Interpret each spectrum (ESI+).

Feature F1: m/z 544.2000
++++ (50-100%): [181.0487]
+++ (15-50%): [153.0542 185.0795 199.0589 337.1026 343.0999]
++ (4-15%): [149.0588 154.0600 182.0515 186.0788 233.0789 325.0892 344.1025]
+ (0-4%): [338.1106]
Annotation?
C24H34NO13+; most likely C24H30O13 as [M+NH4]+. No structure assigned. Likely class: Tannins. (p = 0.91). Retention 3.2 min.
Structure candidates for C24H30O13 [M+NH4]+, most likely first: COc1cc(C(=O)OCC2OC(Oc3c(OC)cc(CO)cc3OC)C(O)C(O)C2O)cc(OC)c1O (in silico) 13% | COc1cc(C(=O)OCC2OC(Oc3cc(OC)c(OC)c(OC)c3)C(O)C(O)C2O)cc(OC)c1O 11% | other 76%
Assigned peaks: 343.0999 C15H19O9+ | 325.0892 C15H17O8+ | 233.0789 C13H13O4+ | 199.0589 C9H11O5+ | 185.0795 C9H13O4+ | 181.0487 C9H9O4+ | 153.0542 C8H9O3+ | 149.0588 C9H9O2+

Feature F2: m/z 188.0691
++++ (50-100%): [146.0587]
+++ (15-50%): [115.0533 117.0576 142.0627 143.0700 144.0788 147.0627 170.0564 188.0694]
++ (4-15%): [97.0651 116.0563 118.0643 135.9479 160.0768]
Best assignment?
The ion is C11H10NO2+. (p = 0.96). Retention 1.0 min.
Assigned peaks: 188.0694 precursor | 146.0587 C9H8NO+ (loss of C2H2O) | 144.0788 C10H10N+ (loss of CO2) | 142.0627 C10H8N+ (loss of CH2O2) | 118.0643 C8H8N+ (loss of C3H2O2) | 115.0533 C9H7+ (loss of C2H3NO2)

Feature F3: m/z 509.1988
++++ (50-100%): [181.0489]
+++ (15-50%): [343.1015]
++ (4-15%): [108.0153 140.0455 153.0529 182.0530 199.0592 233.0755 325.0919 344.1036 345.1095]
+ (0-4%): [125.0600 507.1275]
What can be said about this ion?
C25H33O11+; most likely C25H32O11 as [M+H]+. No structure assigned. (p = 0.93). Retention 3.2 min.
Assigned peaks: 345.1095 C22H17O4+ | 343.1015 C15H19O9+ | 325.0919 C15H17O8+ | 199.0592 C9H11O5+ | 181.0489 C9H9O4+ | 153.0529 C8H9O3+

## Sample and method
Organism: Homo sapiens
Acquired on: maXis
Preparation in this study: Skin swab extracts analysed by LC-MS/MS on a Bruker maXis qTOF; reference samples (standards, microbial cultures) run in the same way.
Sample metadata: material: skin swab
Data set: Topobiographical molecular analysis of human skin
